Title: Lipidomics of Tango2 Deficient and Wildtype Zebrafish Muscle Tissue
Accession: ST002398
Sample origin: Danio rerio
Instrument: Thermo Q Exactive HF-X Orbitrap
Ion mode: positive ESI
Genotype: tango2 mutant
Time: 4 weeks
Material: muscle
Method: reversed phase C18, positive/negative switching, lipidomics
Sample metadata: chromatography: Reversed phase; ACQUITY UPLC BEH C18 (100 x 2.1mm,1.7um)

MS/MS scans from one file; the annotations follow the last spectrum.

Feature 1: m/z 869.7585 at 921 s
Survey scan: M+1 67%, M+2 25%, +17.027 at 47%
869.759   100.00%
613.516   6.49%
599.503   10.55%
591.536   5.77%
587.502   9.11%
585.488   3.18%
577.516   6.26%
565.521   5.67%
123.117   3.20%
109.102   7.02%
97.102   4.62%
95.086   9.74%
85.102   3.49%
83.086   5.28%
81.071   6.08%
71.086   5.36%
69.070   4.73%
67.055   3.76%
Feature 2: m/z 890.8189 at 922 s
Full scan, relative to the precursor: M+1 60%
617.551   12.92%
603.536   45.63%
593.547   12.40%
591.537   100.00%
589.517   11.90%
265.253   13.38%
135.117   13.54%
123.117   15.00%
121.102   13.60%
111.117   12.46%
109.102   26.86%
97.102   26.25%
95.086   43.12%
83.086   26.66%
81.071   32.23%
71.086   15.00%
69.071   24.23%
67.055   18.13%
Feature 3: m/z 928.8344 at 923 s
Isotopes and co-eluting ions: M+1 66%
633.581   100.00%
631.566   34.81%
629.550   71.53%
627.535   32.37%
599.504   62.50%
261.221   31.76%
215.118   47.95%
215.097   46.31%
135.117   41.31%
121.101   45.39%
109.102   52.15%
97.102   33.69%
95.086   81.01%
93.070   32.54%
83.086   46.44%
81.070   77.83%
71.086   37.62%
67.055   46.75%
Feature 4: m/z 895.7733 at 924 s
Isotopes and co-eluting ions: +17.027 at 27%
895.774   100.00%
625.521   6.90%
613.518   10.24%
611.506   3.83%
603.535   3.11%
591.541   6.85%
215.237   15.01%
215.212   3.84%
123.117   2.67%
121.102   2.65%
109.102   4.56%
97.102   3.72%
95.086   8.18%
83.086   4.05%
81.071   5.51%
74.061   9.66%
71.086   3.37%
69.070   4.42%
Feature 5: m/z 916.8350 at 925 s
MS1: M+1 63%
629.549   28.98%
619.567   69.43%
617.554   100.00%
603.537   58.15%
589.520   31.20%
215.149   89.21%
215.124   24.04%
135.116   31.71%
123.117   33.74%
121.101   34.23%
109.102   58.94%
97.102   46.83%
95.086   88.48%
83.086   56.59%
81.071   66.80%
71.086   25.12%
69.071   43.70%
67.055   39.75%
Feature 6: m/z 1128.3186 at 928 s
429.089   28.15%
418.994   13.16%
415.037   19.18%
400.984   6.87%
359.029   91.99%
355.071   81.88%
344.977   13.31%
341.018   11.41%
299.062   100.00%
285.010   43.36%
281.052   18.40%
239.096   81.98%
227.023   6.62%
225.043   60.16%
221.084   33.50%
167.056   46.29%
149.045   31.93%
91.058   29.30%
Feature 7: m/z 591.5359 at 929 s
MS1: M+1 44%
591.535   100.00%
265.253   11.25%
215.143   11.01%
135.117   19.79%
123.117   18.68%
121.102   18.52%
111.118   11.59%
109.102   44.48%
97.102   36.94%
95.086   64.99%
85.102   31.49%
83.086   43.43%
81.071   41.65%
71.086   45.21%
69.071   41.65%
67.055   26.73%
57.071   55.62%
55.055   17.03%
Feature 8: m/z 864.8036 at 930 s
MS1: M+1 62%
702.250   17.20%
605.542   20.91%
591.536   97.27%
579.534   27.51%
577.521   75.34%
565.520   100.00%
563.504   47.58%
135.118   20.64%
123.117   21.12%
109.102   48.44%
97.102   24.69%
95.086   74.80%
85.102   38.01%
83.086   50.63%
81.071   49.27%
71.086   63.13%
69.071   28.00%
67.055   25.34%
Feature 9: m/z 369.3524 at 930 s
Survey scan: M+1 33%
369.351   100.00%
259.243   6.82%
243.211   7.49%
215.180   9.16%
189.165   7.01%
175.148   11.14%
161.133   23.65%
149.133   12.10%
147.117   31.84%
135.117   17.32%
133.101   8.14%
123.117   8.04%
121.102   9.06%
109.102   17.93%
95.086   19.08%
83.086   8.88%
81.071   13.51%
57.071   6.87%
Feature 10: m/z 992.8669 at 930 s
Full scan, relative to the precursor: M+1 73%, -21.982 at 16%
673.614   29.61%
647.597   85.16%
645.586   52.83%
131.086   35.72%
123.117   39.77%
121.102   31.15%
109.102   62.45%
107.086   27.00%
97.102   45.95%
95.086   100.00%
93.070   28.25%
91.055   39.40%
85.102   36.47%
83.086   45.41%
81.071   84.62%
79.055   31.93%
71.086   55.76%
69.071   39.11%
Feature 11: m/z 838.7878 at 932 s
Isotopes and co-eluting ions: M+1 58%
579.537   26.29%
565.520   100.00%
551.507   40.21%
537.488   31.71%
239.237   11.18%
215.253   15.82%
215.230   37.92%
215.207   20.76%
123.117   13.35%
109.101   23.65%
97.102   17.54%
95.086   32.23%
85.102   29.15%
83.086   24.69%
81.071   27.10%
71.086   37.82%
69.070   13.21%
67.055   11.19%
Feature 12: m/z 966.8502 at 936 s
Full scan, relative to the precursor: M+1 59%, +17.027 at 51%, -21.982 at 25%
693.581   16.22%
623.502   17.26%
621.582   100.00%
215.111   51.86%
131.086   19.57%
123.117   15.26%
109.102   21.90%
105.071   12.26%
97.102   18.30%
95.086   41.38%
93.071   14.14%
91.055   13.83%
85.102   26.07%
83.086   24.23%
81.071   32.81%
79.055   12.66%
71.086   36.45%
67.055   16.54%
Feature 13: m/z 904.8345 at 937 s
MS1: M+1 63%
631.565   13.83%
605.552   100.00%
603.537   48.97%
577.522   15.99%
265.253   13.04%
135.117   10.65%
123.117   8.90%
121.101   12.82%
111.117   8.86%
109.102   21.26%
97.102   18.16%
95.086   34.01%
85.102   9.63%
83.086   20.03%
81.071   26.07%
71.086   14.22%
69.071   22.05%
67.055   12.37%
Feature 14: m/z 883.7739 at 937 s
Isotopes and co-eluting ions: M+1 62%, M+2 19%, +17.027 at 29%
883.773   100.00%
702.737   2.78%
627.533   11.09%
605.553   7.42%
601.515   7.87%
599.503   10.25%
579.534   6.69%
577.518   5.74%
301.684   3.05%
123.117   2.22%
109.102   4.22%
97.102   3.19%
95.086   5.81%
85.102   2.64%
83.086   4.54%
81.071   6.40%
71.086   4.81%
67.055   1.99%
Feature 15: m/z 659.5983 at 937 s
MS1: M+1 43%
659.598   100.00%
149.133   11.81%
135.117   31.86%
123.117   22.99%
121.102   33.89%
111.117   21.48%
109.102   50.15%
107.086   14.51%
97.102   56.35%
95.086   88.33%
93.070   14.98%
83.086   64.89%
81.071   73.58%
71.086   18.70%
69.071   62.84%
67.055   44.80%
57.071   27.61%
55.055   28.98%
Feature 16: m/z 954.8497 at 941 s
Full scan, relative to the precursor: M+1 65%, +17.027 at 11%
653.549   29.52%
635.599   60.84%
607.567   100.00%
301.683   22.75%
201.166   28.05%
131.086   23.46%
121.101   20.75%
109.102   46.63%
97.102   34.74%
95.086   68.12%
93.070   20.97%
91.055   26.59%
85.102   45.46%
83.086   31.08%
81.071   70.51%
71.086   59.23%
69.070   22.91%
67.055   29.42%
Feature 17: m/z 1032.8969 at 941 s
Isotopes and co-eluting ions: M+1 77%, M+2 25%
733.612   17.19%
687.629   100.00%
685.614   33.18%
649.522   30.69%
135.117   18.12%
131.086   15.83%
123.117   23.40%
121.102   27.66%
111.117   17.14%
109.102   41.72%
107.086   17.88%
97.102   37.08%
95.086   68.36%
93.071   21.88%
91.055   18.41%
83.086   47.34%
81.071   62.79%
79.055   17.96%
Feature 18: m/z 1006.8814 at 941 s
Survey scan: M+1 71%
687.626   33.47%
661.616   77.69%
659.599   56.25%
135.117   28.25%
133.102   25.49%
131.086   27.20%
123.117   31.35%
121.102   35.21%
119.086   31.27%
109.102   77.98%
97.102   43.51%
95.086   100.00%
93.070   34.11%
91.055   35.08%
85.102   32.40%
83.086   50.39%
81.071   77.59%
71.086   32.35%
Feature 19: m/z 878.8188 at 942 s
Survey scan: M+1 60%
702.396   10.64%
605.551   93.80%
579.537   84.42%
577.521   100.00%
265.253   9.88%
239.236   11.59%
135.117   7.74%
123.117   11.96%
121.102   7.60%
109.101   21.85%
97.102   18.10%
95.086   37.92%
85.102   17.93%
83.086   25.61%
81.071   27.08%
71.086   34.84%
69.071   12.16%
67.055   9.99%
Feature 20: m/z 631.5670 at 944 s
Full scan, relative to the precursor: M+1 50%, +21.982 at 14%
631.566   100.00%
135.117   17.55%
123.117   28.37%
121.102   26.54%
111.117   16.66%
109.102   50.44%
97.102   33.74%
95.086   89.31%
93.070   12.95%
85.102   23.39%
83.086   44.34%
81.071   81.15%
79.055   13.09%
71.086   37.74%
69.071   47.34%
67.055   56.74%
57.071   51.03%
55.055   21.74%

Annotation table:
1 (869.7585): Fragments: 599.503 C37H68NaO4+, 587.502 C36H68NaO4+, 95.086 C7H11+. C54H102NaO6+; most likely C54H102O6 as [M+Na]+. No structure assigned. Likely class: Glycerolipids.
2 (890.8189): Lipid: TG 53:2 (C56H104O6, [M+NH4]+).
3 (928.8344): Lipid: TG 56:4 (C59H106O6, [M+NH4]+).
4 (895.7733): Tentative composition C56H104NaO6+.
5 (916.8350): Peaks explained: 617.554 C40H73O4+, 95.086 C7H11+. Lipid: TG 55:3 (C58H106O6, [M+NH4]+). Only the total of carbons and double bonds is known.
6 (1128.3186): No confident match or formula.
7 (591.5359): Fragment formulas: 95.086 C7H11+, 71.086 C5H11+, 57.071 C4H9+. The ion is C38H71O4+. Likely class: Glycerolipids.
8 (864.8036): The ion is C54H106NO6+. Likely class: Glycerolipids.
9 (369.3524): Fragment formulas: 161.133 C12H17+, 147.117 C11H15+, 95.086 C7H11+. The ion is C27H45+. Likely class: Steroids and steroid derivatives.
10 (992.8669): triacylglycerol; TG 61:7; C64H110O6; [M+NH4]+.
11 (838.7878): triacylglycerol; TG 49:0; C52H100O6; [M+NH4]+.
12 (966.8502): Peaks explained: 621.582 C40H77O4+, 95.086 C7H11+, 85.102 C6H13+, 83.086 C6H11+, 81.071 C6H9+, 71.086 C5H11+. [M+NH4]+ of TG 59:6, C62H108O6 (rule-based lipid annotation).
13 (904.8345): Level 3: TG 54:2 | C57H106O6 | [M+NH4]+.
14 (883.7739): Main product ions: 627.533 C39H72NaO4+, 599.503 C37H68NaO4+, 577.518 C35H70NaO4+, 95.086 C7H11+, 81.071 C6H9+, 71.086 C5H11+. C55H104NaO6+; most likely C55H104O6 as [M+Na]+. No structure assigned. Likely class: Glycerolipids.
15 (659.5983): Peaks explained: 95.086 C7H11+, 83.086 C6H11+, 81.071 C6H9+, 69.071 C5H9+. The ion is C43H79O4+. Likely class: Glycerolipids.
16 (954.8497): Assigned ions: 635.599 C41H79O4+, 607.567 C39H75O4+, 95.086 C7H11+, 81.071 C6H9+. The ion is C61H112NO6+. Likely class: Glycerolipids.
17 (1032.8969): Tentative composition C67H118NO6+.
18 (1006.8814): triacylglycerol; TG 62:7; C65H112O6; [M+NH4]+.
19 (878.8188): Peaks explained: 605.551 C39H73O4+, 579.537 C37H71O4+, 577.521 C37H69O4+. Level 3: TG 52:1 | C55H104O6 | [M+NH4]+.
20 (631.5670): Peaks explained: 95.086 C7H11+, 81.071 C6H9+, 67.055 C5H7+, 57.071 C4H9+. Tentative composition C41H75O4+.
